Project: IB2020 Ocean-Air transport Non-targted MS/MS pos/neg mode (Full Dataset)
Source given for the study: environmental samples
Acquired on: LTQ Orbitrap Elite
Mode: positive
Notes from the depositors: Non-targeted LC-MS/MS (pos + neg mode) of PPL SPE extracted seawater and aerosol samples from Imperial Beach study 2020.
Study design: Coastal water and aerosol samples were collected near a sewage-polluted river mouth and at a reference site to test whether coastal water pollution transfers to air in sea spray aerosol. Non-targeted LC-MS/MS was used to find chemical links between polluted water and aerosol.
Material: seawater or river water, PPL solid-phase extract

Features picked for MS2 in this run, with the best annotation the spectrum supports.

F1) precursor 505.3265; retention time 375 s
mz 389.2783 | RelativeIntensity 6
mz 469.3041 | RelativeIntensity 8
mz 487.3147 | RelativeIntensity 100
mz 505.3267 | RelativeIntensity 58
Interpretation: Composition C28H45N2O6+; not identified further. (p = 0.97).
Annotated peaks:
505.3267: C28H45N2O6+ (precursor)
487.3147: C28H43N2O5+ (loss of H2O)
469.3041: C28H41N2O4+ (loss of 2 H2O)
389.2783: C23H37N2O3+

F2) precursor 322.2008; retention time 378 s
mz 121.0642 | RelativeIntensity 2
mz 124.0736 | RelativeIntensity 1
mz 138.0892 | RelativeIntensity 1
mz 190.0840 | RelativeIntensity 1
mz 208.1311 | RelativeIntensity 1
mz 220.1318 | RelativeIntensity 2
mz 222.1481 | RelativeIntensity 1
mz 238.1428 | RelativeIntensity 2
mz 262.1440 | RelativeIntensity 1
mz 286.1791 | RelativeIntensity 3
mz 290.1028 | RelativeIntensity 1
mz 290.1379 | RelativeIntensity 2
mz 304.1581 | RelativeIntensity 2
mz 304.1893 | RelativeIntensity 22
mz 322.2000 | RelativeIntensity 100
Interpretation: Composition C18H28NO4+; not identified further. (p = 1.00).
Annotated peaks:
322.2000: C18H28NO4+ (precursor)
304.1893: C18H26NO3+ (loss of H2O)
286.1791: C18H24NO2+ (loss of 2 H2O)
238.1428: C13H20NO3+ (loss of C5H8O)
222.1481: C13H20NO2+
220.1318: C13H18NO2+
121.0642: C8H9O+

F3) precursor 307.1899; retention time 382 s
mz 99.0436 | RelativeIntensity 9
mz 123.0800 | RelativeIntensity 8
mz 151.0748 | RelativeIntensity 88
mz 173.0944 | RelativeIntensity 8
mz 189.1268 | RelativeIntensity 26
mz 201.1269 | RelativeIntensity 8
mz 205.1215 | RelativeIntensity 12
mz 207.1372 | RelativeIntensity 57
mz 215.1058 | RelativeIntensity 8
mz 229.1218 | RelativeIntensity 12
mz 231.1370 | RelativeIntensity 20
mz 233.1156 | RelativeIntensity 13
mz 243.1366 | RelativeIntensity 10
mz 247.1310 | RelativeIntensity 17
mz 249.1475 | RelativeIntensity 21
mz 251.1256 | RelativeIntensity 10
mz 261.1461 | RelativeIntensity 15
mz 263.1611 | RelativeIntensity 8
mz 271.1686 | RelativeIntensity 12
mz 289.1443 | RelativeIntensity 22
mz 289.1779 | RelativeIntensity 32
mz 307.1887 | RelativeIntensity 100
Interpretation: Composition C18H27O4+; not identified further. (p = 1.00).
Annotated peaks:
307.1887: C18H27O4+ (precursor)
289.1779: C18H25O3+ (loss of H2O)
271.1686: C18H23O2+ (loss of 2 H2O)
249.1475: C15H21O3+ (loss of C3H6O)
247.1310: C15H19O3+ (loss of C3H8O)
243.1366: C16H19O2+ (loss of C2H8O2)
233.1156: C14H17O3+ (loss of C4H10O)
231.1370: C15H19O2+ (loss of C3H8O2)
229.1218: C15H17O2+ (loss of C3H10O2)
207.1372: C13H19O2+
205.1215: C13H17O2+
201.1269: C14H17O+
189.1268: C13H17O+
151.0748: C9H11O2+
123.0800: C8H11O+
99.0436: C5H7O2+

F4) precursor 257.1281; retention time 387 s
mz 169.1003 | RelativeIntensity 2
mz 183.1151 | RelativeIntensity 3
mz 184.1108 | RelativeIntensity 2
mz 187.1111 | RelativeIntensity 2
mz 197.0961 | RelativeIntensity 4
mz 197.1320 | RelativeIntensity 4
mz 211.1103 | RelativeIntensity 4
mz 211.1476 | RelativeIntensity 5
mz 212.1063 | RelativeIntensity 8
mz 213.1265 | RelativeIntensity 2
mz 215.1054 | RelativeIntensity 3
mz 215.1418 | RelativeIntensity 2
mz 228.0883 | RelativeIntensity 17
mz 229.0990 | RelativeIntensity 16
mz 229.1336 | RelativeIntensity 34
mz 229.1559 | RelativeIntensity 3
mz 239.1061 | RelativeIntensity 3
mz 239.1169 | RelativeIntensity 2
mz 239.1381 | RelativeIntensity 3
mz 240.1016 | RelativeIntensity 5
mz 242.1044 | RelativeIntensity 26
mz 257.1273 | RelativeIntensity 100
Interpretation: Composition C15H17N2O2+; not identified further. (p = 1.00).
Annotated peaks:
257.1273: C15H17N2O2+ (precursor)
242.1044: C14H14N2O2+•
240.1016: C15H14NO2+ (loss of NH3)
239.1169: C15H15N2O+ (loss of H2O)
229.1336: C14H17N2O+ (loss of CO)
228.0883: C13H12N2O2+•
215.1054: C14H15O2+ (loss of CH2N2)
212.1063: C14H14NO+ (loss of CH3NO)
197.0961: C14H13O+ (loss of CH4N2O)
187.1111: C13H15O+ (loss of C2H2N2O)
184.1108: C13H14N+ (loss of C2H3NO2)
183.1151: C14H15+ (loss of CH2N2O2)
169.1003: C13H13+ (loss of C2H4N2O2)

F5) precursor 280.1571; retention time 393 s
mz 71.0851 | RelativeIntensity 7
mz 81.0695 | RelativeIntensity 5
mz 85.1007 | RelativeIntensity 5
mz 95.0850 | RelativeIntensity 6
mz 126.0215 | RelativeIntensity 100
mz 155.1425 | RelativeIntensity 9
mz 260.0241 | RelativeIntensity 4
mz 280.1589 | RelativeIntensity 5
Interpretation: Likely formula C12H25NO4S ([M+H]+, ion C12H26NO4S+). Likely class: Fatty Acyls. (p = 0.98).
Annotated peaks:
280.1589: C12H26NO4S+ (precursor)
155.1425: C10H19O+
126.0215: C2H8NO3S+
95.0850: C7H11+
85.1007: C6H13+
81.0695: C6H9+
71.0851: C5H11+

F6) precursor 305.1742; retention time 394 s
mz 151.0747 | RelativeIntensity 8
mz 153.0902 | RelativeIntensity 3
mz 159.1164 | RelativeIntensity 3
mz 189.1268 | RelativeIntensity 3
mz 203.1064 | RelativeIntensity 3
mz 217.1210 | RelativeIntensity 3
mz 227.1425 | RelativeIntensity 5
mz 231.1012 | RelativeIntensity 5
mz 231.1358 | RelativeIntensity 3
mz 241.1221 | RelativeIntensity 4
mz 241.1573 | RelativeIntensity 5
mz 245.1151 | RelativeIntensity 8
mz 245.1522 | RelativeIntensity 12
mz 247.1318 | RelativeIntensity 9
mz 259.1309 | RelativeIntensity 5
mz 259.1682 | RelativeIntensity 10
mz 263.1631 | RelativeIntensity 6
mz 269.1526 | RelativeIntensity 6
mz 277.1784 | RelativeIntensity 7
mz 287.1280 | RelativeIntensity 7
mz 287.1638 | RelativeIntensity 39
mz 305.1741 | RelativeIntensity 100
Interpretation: Composition C18H25O4+; not identified further. (p = 1.00).
Annotated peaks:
305.1741: C18H25O4+ (precursor)
287.1638: C18H23O3+ (loss of H2O)
277.1784: C17H25O3+ (loss of CO)
269.1526: C18H21O2+ (loss of 2 H2O)
263.1631: C16H23O3+ (loss of C2H2O)
259.1682: C17H23O2+ (loss of CH2O2)
259.1309: C16H19O3+ (loss of C2H6O)
247.1318: C15H19O3+ (loss of C3H6O)
245.1522: C16H21O2+ (loss of C2H4O2)
241.1573: C17H21O+ (loss of CH2O2 + H2O)
241.1221: C16H17O2+ (loss of C2H8O2)
231.1012: C14H15O3+ (loss of C4H10O)
227.1425: C16H19O+ (loss of C2H6O3)
217.1210: C14H17O2+ (loss of C4H8O2)
203.1064: C13H15O2+
189.1268: C13H17O+
159.1164: C12H15+
153.0902: C9H13O2+
151.0747: C9H11O2+

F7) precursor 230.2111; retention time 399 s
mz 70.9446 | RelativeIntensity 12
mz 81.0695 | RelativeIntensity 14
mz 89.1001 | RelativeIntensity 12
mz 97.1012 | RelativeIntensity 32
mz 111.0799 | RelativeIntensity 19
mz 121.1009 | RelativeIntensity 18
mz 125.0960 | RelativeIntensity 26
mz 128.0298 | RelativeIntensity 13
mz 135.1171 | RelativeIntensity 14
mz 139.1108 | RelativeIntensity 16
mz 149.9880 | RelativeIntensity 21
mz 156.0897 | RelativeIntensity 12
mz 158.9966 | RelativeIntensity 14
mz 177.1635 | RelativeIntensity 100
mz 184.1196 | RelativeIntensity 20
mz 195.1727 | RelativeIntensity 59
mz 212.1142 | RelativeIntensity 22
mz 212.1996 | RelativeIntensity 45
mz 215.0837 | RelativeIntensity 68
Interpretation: Composition C13H28NO2+; not identified further. (p = 1.00).
Annotated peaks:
212.1996: C13H26NO+ (loss of H2O)
195.1727: C13H23O+ (loss of H2O + NH3)
177.1635: C13H21+ (loss of 2 H2O + NH3)
135.1171: C10H15+ (loss of C3H13NO2)
125.0960: C8H13O+
121.1009: C9H13+
111.0799: C7H11O+
97.1012: C7H13+
81.0695: C6H9+

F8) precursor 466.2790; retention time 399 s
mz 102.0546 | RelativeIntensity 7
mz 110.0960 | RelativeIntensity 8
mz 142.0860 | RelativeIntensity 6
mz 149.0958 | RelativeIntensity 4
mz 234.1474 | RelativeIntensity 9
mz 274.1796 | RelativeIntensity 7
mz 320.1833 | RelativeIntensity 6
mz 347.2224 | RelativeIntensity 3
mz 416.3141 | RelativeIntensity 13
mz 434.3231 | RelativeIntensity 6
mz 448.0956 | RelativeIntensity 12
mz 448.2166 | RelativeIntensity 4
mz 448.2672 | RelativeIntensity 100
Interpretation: Tentative composition C25H40NO7+. (p = 0.70).
Annotated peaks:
448.2672: C25H38NO6+ (loss of H2O)
320.1833: C18H26NO4+
274.1796: C17H24NO2+
234.1474: C14H20NO2+
142.0860: C7H12NO2+
110.0960: C7H12N+
102.0546: C4H8NO2+

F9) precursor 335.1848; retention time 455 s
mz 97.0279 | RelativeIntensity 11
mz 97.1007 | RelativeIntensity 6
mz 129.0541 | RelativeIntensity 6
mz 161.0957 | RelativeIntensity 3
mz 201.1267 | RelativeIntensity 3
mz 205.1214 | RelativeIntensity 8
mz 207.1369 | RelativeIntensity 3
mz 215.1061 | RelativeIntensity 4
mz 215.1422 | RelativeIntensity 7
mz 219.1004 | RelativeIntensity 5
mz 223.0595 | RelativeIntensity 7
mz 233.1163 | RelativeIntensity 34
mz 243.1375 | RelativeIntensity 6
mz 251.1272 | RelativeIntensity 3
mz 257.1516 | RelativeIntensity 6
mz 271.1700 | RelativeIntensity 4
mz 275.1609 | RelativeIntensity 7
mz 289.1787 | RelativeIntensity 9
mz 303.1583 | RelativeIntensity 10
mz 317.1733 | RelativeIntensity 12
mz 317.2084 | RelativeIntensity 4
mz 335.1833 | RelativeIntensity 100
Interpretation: Composition C19H27O5+; not identified further. (p = 1.00).
Annotated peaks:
335.1833: C19H27O5+ (precursor)
317.1733: C19H25O4+ (loss of H2O)
303.1583: C18H23O4+ (loss of CH4O)
289.1787: C18H25O3+ (loss of CH2O2)
251.1272: C14H19O4+ (loss of C5H8O)
243.1375: C16H19O2+ (loss of C3H8O3)
233.1163: C14H17O3+
223.0595: C11H11O5+
219.1004: C13H15O3+
215.1422: C15H19O+
215.1061: C14H15O2+
207.1369: C13H19O2+
205.1214: C13H17O2+
201.1267: C14H17O+
161.0957: C11H13O+
129.0541: C6H9O3+
97.1007: C7H13+
97.0279: C5H5O2+

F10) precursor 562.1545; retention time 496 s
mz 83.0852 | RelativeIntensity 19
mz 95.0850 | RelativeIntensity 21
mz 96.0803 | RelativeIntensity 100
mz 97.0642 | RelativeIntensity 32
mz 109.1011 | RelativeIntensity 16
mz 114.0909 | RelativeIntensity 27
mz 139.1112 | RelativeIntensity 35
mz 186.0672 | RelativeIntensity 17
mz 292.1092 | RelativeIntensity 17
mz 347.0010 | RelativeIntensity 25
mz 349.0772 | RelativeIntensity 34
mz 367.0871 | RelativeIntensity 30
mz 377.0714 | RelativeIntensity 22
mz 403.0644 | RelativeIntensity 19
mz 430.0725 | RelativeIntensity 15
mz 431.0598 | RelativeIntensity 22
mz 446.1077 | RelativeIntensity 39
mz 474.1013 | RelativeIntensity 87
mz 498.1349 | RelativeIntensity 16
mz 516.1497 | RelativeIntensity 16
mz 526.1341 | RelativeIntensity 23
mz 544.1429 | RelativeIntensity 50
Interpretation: Level 4: C26H28NO13+.
Annotated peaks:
544.1429: C26H26NO12+ (loss of H2O)
526.1341: C26H24NO11+ (loss of 2 H2O)
516.1497: C25H26NO11+ (loss of CH2O2)
498.1349: C22H26O13+•
474.1013: C22H20NO11+ (loss of C4H8O2)
446.1077: C21H20NO10+
431.0598: C20H15O11+
430.0725: C17H18O13+•
403.0644: C19H15O10+
377.0714: C17H15NO9+•
367.0871: C16H17NO9+•
349.0772: C16H15NO8+•
292.1092: C19H16O3+•
186.0672: C12H10O2+•
139.1112: C9H15O+
114.0909: C6H12NO+
109.1011: C8H13+
97.0642: C6H9O+
96.0803: C6H10N+
95.0850: C7H11+
83.0852: C6H11+

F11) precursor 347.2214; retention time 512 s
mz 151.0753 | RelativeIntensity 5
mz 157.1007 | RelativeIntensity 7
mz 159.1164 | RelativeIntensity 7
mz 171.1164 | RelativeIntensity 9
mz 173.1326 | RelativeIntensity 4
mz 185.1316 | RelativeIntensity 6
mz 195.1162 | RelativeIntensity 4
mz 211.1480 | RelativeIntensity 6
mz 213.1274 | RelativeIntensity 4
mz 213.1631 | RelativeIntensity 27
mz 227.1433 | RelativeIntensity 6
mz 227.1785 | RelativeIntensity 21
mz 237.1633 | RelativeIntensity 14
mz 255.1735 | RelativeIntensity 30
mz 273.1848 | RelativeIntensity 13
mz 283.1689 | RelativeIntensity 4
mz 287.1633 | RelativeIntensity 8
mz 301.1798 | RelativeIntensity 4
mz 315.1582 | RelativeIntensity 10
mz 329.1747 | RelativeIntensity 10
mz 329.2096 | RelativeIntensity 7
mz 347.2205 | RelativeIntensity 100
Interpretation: Composition C21H31O4+; not identified further. (p = 1.00).
Annotated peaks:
347.2205: C21H31O4+ (precursor)
329.2096: C21H29O3+ (loss of H2O)
287.1633: C18H23O3+ (loss of C3H8O)
283.1689: C19H23O2+ (loss of C2H8O2)
255.1735: C18H23O+ (loss of C3H8O3)
237.1633: C18H21+
227.1785: C17H23+
213.1631: C16H21+
213.1274: C15H17O+
211.1480: C16H19+
185.1316: C14H17+
173.1326: C13H17+
171.1164: C13H15+
159.1164: C12H15+
157.1007: C12H13+
151.0753: C9H11O2+

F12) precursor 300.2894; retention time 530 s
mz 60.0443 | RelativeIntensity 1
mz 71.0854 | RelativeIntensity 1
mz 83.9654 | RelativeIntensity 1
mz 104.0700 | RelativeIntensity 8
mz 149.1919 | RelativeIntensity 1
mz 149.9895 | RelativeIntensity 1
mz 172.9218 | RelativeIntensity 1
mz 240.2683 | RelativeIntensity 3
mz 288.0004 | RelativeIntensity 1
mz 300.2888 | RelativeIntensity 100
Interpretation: Composition C18H38NO2+; not identified further. (p = 1.00).
Candidates, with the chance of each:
carboxymethyl-dimethyl-tetradecylazanium, CCCCCCCCCCCCCC[N+](C)(C)CC(=O)O as [M]+ (0.11)
tetradecyl 4-aminobutanoate, CCCCCCCCCCCCCCOC(=O)CCCN as [M+H]+ (0.04)
something else (0.85)
Annotated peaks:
300.2888: C18H38NO2+ (precursor)
240.2683: C16H34N+ (loss of C2H4O2)
104.0700: C4H10NO2+
71.0854: C5H11+
60.0443: C2H6NO+
